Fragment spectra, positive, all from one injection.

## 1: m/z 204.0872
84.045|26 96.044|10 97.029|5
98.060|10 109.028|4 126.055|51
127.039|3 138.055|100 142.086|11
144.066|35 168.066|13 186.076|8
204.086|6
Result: Ion formula C8H14NO5+; adduct and structure open. Retention time: 39 s.
Fragment ions: 204.086 C8H14NO5+ (precursor) | 186.076 C8H12NO4+ loss of H2O | 168.066 C8H10NO3+ loss of 2 H2O | 144.066 C6H10NO3+ loss of C2H4O2 | 142.086 C7H12NO2+ loss of CH2O3 | 138.055 C7H8NO2+ loss of CH6O3 | 126.055 C6H8NO2+ loss of C2H6O3 | 98.060 C5H8NO+ | 97.029 C5H5O2+ | 96.044 C5H6NO+ | 84.045 C4H6NO+

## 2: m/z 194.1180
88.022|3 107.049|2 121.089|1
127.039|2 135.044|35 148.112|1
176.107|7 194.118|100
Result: Ion formula C11H16NO2+; adduct and structure open. Retention time: 39 s.
Fragment ions: 194.118 C11H16NO2+ (precursor) | 176.107 C11H14NO+ loss of H2O | 148.112 C10H14N+ loss of CH2O2 | 135.044 C8H7O2+ loss of C3H9N | 107.049 C7H7O+ loss of C4H9NO

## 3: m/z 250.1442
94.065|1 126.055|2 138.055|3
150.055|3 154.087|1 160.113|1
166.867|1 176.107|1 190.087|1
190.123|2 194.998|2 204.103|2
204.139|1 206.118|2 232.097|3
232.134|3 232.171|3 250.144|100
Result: Ion formula C14H20NO3+; adduct and structure open. Retention time: 41 s.
Fragment ions: 250.144 C14H20NO3+ (precursor) | 232.134 C14H18NO2+ loss of H2O | 206.118 C12H16NO2+ loss of C2H4O | 204.139 C13H18NO+ loss of CH2O2 | 204.103 C12H14NO2+ loss of C2H6O | 190.123 C12H16NO+ loss of C2H4O2 | 190.087 C11H12NO2+ loss of C3H8O | 176.107 C11H14NO+ loss of C3H6O2 | 160.113 C11H14N+ loss of C3H6O3 | 154.087 C8H12NO2+ loss of C6H8O | 150.055 C8H8NO2+ | 138.055 C7H8NO2+ | 126.055 C6H8NO2+ | 94.065 C6H8N+

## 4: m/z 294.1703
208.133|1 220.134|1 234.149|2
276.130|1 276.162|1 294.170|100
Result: Ion formula C16H24NO4+; adduct and structure open. Retention time: 41 s.
Fragment ions: 294.170 C16H24NO4+ (precursor) | 234.149 C14H20NO2+ loss of C2H4O2 | 220.134 C13H18NO2+ loss of C3H6O2 | 208.133 C12H18NO2+ loss of C4H6O2

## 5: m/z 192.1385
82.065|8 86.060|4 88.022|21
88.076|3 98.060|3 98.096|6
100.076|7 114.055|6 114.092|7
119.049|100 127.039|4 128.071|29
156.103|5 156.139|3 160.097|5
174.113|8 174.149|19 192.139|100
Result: Ion formula C12H18NO+; adduct and structure open. Class: Benzene and substituted derivatives. Retention time: 50 s.
Fragment ions: 192.139 C12H18NO+ (precursor) | 119.049 C8H7O+ loss of C4H11N | 114.092 C6H12NO+ loss of C6H6 | 100.076 C5H10NO+ loss of C7H8 | 98.096 C6H12N+ loss of C6H6O | 82.065 C5H8N+

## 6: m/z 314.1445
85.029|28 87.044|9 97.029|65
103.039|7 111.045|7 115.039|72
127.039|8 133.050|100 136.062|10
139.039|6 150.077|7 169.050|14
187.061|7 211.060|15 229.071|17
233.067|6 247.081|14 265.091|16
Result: C11H24NO9+; most likely C11H20O9 as [M+NH4]+. No structure assigned. Class: Organooxygen compounds. Retention time: 52 s.
Fragment ions: 265.091 C10H17O8+ loss of CH7NO | 247.081 C10H15O7+ loss of CH9NO2 | 229.071 C10H13O6+ loss of CH11NO3 | 211.060 C10H11O5+ | 187.061 C8H11O5+ | 169.050 C8H9O4+ | 150.077 C5H12NO4+ | 139.039 C7H7O3+ | 133.050 C5H9O4+ | 127.039 C6H7O3+ | 115.039 C5H7O3+ | 111.045 C6H7O2+ | 103.039 C4H7O3+ | 97.029 C5H5O2+ | 87.044 C4H7O2+ | 85.029 C4H5O2+

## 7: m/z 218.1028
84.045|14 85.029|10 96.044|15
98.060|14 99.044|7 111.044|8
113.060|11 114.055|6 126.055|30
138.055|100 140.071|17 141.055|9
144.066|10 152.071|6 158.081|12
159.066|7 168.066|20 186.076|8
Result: Ion formula C9H16NO5+; adduct and structure open. Retention time: 56 s.
Fragment ions: 186.076 C8H12NO4+ loss of CH4O | 168.066 C8H10NO3+ loss of CH6O2 | 159.066 C7H11O4+ loss of C2H5NO | 158.081 C7H12NO3+ loss of C2H4O2 | 152.071 C8H10NO2+ loss of CH6O3 | 144.066 C6H10NO3+ loss of C3H6O2 | 141.055 C7H9O3+ loss of C2H7NO2 | 140.071 C7H10NO2+ loss of C2H6O3 | 138.055 C7H8NO2+ loss of C2H8O3 | 126.055 C6H8NO2+ loss of C3H8O3 | 114.055 C5H8NO2+ | 113.060 C6H9O2+ | 111.044 C6H7O2+ | 99.044 C5H7O2+ | 98.060 C5H8NO+ | 96.044 C5H6NO+ | 85.029 C4H5O2+ | 84.045 C4H6NO+

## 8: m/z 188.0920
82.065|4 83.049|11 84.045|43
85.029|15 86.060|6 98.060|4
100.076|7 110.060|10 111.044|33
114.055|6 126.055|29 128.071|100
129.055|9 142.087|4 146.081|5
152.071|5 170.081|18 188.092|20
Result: Ion formula C8H14NO4+; adduct and structure open. Class: Organooxygen compounds. Retention time: 57 s.
Fragment ions: 188.092 C8H14NO4+ (precursor) | 170.081 C8H12NO3+ loss of H2O | 152.071 C8H10NO2+ loss of 2 H2O | 146.081 C6H12NO3+ loss of C2H2O | 129.055 C6H9O3+ loss of C2H5NO | 128.071 C6H10NO2+ loss of C2H4O2 | 126.055 C6H8NO2+ loss of C2H6O2 | 114.055 C5H8NO2+ loss of C3H6O2 | 111.044 C6H7O2+ loss of C2H7NO2 | 110.060 C6H8NO+ loss of C2H6O3 | 100.076 C5H10NO+ loss of C3H4O3 | 98.060 C5H8NO+ loss of C3H6O3 | 86.060 C4H8NO+ | 85.029 C4H5O2+ | 84.045 C4H6NO+ | 83.049 C5H7O+ | 82.065 C5H8N+

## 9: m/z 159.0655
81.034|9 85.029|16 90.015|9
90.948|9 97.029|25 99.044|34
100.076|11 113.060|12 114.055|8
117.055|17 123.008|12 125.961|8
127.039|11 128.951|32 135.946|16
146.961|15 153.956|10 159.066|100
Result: Ion formula C7H11O4+; adduct and structure open. Possibly formed in the source. Retention time: 59 s.
Fragment ions: 159.066 C7H11O4+ (precursor) | 127.039 C6H7O3+ loss of CH4O | 117.055 C5H9O3+ loss of C2H2O | 113.060 C6H9O2+ loss of CH2O2 | 99.044 C5H7O2+ loss of C2H4O2 | 97.029 C5H5O2+ loss of C2H6O2 | 85.029 C4H5O2+ loss of C3H6O2 | 81.034 C5H5O+ loss of C2H6O3

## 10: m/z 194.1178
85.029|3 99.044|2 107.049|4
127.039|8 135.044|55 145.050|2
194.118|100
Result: Ion formula C11H16NO2+; adduct and structure open. Retention time: 61 s.
Fragment ions: 194.118 C11H16NO2+ (precursor) | 135.044 C8H7O2+ loss of C3H9N | 107.049 C7H7O+ loss of C4H9NO | 85.029 C4H5O2+

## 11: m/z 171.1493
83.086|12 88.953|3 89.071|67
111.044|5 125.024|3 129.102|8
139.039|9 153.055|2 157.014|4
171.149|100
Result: C9H19N2O+; most likely C9H18N2O as [M+H]+. No structure assigned. Retention time: 77 s.
Fragment ions: 171.149 C9H19N2O+ (precursor) | 129.102 C6H13N2O+ loss of C3H6 | 89.071 C3H9N2O+ loss of C6H10 | 83.086 C6H11+ loss of C3H8N2O

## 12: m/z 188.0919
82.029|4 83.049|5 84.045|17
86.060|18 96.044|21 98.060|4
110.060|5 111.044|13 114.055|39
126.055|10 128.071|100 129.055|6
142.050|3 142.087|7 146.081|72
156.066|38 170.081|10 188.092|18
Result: Ion formula C8H14NO4+; adduct and structure open. Class: Organooxygen compounds. Retention time: 79 s.
Fragment ions: 188.092 C8H14NO4+ (precursor) | 170.081 C8H12NO3+ loss of H2O | 156.066 C7H10NO3+ loss of CH4O | 146.081 C6H12NO3+ loss of C2H2O | 142.087 C7H12NO2+ loss of CH2O2 | 129.055 C6H9O3+ loss of C2H5NO | 128.071 C6H10NO2+ loss of C2H4O2 | 126.055 C6H8NO2+ loss of C2H6O2 | 114.055 C5H8NO2+ loss of C3H6O2 | 111.044 C6H7O2+ loss of C2H7NO2 | 110.060 C6H8NO+ loss of C2H6O3 | 96.044 C5H6NO+ loss of C3H8O3 | 86.060 C4H8NO+ | 84.045 C4H6NO+ | 83.049 C5H7O+

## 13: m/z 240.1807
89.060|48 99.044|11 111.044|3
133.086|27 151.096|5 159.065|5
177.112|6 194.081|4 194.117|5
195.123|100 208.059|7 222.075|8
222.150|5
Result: C10H26NO5+; most likely C10H22O5 as [M+NH4]+. No structure assigned. Class: Organooxygen compounds. Retention time: 84 s.
Fragment ions: 195.123 C8H19O5+ loss of C2H7N | 177.112 C8H17O4+ loss of C2H9NO | 151.096 C6H15O4+ loss of C4H11NO | 99.044 C5H7O2+ | 89.060 C4H9O2+
Chance of each structure for C10H22O5 [M+NH4]+: 3,6,9,12-Tetraoxatetradecan-1-ol, CCOCCOCCOCCOCCO: 0.43 | not listed: 0.57

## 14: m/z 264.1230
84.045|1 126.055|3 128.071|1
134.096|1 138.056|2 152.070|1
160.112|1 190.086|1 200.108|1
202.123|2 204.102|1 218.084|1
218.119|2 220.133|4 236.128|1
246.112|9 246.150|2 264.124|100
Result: Ion formula C14H18NO4+; adduct and structure open. Retention time: 91 s.
Fragment ions: 264.124 C14H18NO4+ (precursor) | 246.112 C14H16NO3+ loss of H2O | 236.128 C13H18NO3+ loss of CO | 220.133 C13H18NO2+ loss of CO2 | 204.102 C12H14NO2+ loss of C2H4O2 | 202.123 C13H16NO+ loss of CH2O3 | 190.086 C11H12NO2+ loss of C3H6O2 | 160.112 C11H14N+ | 152.070 C8H10NO2+ | 138.056 C7H8NO2+ | 134.096 C9H12N+ | 128.071 C6H10NO2+ | 126.055 C6H8NO2+ | 84.045 C4H6NO+

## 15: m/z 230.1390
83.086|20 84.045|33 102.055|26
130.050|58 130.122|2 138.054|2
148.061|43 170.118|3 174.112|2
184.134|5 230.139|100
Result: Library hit: O=C(O)CCC(NC1CCCCC1)C(=O)O; C11H19NO4; [M+H]+. Retention time: 98 s.
Fragment ions: 230.139 C11H20NO4+ (precursor) | 184.134 C10H18NO2+ loss of CH2O2 | 148.061 C5H10NO4+ loss of C6H10 | 130.050 C5H8NO3+ | 102.055 C4H8NO2+ | 84.045 C4H6NO+ | 83.086 C6H11+

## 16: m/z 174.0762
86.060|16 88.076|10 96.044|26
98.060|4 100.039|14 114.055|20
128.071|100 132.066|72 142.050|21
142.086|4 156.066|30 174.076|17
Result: C7H12NO4+; most likely C7H11NO4 as [M+H]+. No structure assigned. Class: Carboxylic acids and derivatives. Retention time: 100 s.
Fragment ions: 174.076 C7H12NO4+ (precursor) | 156.066 C7H10NO3+ loss of H2O | 142.050 C6H8NO3+ loss of CH4O | 132.066 C5H10NO3+ loss of C2H2O | 128.071 C6H10NO2+ loss of CH2O2 | 114.055 C5H8NO2+ loss of C2H4O2 | 100.039 C4H6NO2+ loss of C3H6O2 | 98.060 C5H8NO+ loss of C2H4O3 | 96.044 C5H6NO+ loss of C2H6O3 | 88.076 C4H10NO+ loss of C3H2O3 | 86.060 C4H8NO+ loss of C3H4O3

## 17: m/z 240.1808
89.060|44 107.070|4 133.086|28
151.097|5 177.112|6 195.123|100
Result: C10H26NO5+; most likely C10H22O5 as [M+NH4]+. No structure assigned. Class: Organooxygen compounds. Retention time: 106 s.
Fragment ions: 195.123 C8H19O5+ loss of C2H7N | 177.112 C8H17O4+ loss of C2H9NO | 151.097 C6H15O4+ loss of C4H11NO | 107.070 C4H11O3+ | 89.060 C4H9O2+
Chance of each structure for C10H22O5 [M+NH4]+: 3,6,9,12-Tetraoxatetradecan-1-ol, CCOCCOCCOCCOCCO: 0.43 | not listed: 0.57

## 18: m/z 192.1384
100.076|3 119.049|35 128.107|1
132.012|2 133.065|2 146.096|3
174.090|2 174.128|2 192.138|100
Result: Ion formula C12H18NO+; adduct and structure open. Class: Benzene and substituted derivatives. Retention time: 115 s.
Fragment ions: 192.138 C12H18NO+ (precursor) | 174.128 C12H16N+ loss of H2O | 146.096 C10H12N+ loss of C2H6O | 133.065 C9H9O+ loss of C3H9N | 119.049 C8H7O+ loss of C4H11N | 100.076 C5H10NO+ loss of C7H8

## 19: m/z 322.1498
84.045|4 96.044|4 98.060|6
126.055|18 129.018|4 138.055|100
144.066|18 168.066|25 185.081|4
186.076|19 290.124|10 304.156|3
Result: C13H24NO8+; most likely C13H23NO8 as [M+H]+. No structure assigned. Retention time: 116 s.
Fragment ions: 290.124 C12H20NO7+ loss of CH4O | 186.076 C8H12NO4+ | 168.066 C8H10NO3+ | 144.066 C6H10NO3+ | 138.055 C7H8NO2+ | 126.055 C6H8NO2+ | 98.060 C5H8NO+ | 96.044 C5H6NO+ | 84.045 C4H6NO+
Chance of each structure for C13H23NO8 [M+H]+: COC(=O)C(C)OC1C(O)C(CO)OC(OC)C1NC(C)=O: 0.30 | CC(=O)NC1C(OCCCCC(=O)O)OC(CO)C(O)C1O: 0.03 | not listed: 0.67

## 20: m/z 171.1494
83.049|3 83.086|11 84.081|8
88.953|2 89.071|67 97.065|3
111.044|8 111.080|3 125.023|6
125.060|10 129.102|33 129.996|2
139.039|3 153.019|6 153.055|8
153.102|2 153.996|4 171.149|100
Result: C9H19N2O+; most likely C9H18N2O as [M+H]+. No structure assigned. Retention time: 117 s.
Fragment ions: 171.149 C9H19N2O+ (precursor) | 129.102 C6H13N2O+ loss of C3H6 | 111.080 C7H11O+ loss of C2H8N2 | 97.065 C6H9O+ loss of C3H10N2 | 89.071 C3H9N2O+ loss of C6H10 | 84.081 C5H10N+ loss of C4H9NO | 83.086 C6H11+ loss of C3H8N2O | 83.049 C5H7O+ loss of C4H12N2

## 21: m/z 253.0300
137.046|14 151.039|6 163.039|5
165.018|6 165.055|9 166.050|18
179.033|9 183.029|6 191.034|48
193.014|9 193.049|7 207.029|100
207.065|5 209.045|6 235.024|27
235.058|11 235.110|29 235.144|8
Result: Not annotated. Retention time: 123 s.

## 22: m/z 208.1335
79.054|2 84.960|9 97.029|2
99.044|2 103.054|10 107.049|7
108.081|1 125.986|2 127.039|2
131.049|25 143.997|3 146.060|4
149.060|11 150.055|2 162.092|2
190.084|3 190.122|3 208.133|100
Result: Ion formula C12H18NO2+; adduct and structure open. Retention time: 125 s.
Fragment ions: 208.133 C12H18NO2+ (precursor) | 190.122 C12H16NO+ loss of H2O | 162.092 C10H12NO+ loss of C2H6O | 150.055 C8H8NO2+ loss of C4H10 | 149.060 C9H9O2+ loss of C3H9N | 146.060 C9H8NO+ loss of C3H10O | 131.049 C9H7O+ loss of C3H11NO | 108.081 C7H10N+ | 107.049 C7H7O+ | 103.054 C8H7+ | 99.044 C5H7O2+ | 97.029 C5H5O2+ | 79.054 C6H7+

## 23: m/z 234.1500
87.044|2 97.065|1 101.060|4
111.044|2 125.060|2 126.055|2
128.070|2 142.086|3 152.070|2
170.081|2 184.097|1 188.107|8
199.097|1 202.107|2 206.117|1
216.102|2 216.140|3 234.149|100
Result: Ion formula C14H20NO2+; adduct and structure open. Retention time: 125 s.
Fragment ions: 234.149 C14H20NO2+ (precursor) | 206.117 C12H16NO2+ loss of C2H4 | 188.107 C12H14NO+ loss of C2H6O | 152.070 C8H10NO2+ loss of C6H10 | 142.086 C7H12NO2+ loss of C7H8 | 128.070 C6H10NO2+ | 126.055 C6H8NO2+ | 125.060 C7H9O2+ | 111.044 C6H7O2+ | 101.060 C5H9O2+ | 97.065 C6H9O+ | 87.044 C4H7O2+

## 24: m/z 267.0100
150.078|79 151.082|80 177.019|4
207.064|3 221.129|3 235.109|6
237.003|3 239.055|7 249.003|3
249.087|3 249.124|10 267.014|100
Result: Not annotated. Retention time: 128 s.

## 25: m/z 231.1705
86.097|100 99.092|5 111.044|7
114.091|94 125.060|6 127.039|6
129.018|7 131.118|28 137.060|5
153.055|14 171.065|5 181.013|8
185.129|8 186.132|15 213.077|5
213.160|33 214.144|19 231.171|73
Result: C11H23N2O3+; most likely C11H22N2O3 as [M+H]+. No structure assigned. Retention time: 129 s.
Fragment ions: 231.171 C11H23N2O3+ (precursor) | 214.144 C11H20NO3+ loss of NH3 | 213.160 C11H21N2O2+ loss of H2O | 185.129 C9H17N2O2+ loss of C2H6O | 131.118 C6H15N2O+ | 127.039 C6H7O3+ | 125.060 C7H9O2+ | 114.091 C6H12NO+ | 111.044 C6H7O2+ | 99.092 C5H11N2+ | 86.097 C5H12N+

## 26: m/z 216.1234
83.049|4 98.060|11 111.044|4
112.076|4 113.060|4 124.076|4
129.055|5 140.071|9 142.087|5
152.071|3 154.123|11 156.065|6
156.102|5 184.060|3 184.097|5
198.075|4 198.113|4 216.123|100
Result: C10H18NO4+; most likely C10H17NO4 as [M+H]+. No structure assigned. Retention time: 131 s.
Fragment ions: 216.123 C10H18NO4+ (precursor) | 198.113 C10H16NO3+ loss of H2O | 184.097 C9H14NO3+ loss of CH4O | 156.102 C8H14NO2+ loss of C2H4O2 | 156.065 C7H10NO3+ loss of C3H8O | 154.123 C9H16NO+ loss of CH2O3 | 152.071 C8H10NO2+ loss of C2H8O2 | 142.087 C7H12NO2+ loss of C3H6O2 | 140.071 C7H10NO2+ loss of C3H8O2 | 129.055 C6H9O3+ loss of C4H9NO | 124.076 C7H10NO+ loss of C3H8O3 | 113.060 C6H9O2+ | 112.076 C6H10NO+ | 111.044 C6H7O2+ | 98.060 C5H8NO+ | 83.049 C5H7O+

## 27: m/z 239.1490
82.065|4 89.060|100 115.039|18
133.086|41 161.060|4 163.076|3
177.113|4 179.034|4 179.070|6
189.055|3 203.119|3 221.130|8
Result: Ion formula C10H23O6+; adduct and structure open. Class: Organooxygen compounds. Possibly formed in the source. Retention time: 134 s.
Fragment ions: 177.113 C8H17O4+ loss of C2H6O2 | 133.086 C6H13O3+ | 115.039 C5H7O3+ | 89.060 C4H9O2+

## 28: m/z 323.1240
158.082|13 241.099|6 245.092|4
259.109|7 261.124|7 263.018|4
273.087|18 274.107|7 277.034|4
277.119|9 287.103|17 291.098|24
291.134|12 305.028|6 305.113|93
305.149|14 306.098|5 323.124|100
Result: Ion formula C15H19N2O6+; adduct and structure open. Retention time: 137 s.
Fragment ions: 323.124 C15H19N2O6+ (precursor) | 306.098 C15H16NO6+ loss of NH3 | 305.113 C15H17N2O5+ loss of H2O | 291.098 C14H15N2O5+ loss of CH4O | 287.103 C15H15N2O4+ loss of 2 H2O | 277.119 C14H17N2O4+ loss of CH2O2 | 273.087 C14H13N2O4+ loss of CH6O2 | 261.124 C14H17N2O3+ loss of CH2O3 | 259.109 C14H15N2O3+ loss of CH2O2 + H2O | 245.092 C13H13N2O3+ loss of C2H6O3 | 158.082 C7H12NO3+

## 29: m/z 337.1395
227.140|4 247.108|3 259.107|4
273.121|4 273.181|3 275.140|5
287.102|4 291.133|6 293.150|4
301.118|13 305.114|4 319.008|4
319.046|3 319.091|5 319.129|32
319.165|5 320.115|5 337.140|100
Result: Tentative composition C16H21N2O6+. Retention time: 140 s.
Fragment ions: 337.140 C16H21N2O6+ (precursor) | 319.129 C16H19N2O5+ loss of H2O | 305.114 C15H17N2O5+ loss of CH4O | 301.118 C16H17N2O4+ loss of 2 H2O | 293.150 C15H21N2O4+ loss of CO2 | 275.140 C15H19N2O3+ loss of CH2O3 | 273.121 C12H19NO6+• | 259.107 C14H15N2O3+ loss of C2H6O3 | 247.108 C13H15N2O3+ loss of C3H6O3

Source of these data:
Source given for the study: environmental samples
MS platform: Q Exactive
Extract: solid-phase extraction (PPL)
Material: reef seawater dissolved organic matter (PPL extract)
Setting: coral reef, Moorea
Project: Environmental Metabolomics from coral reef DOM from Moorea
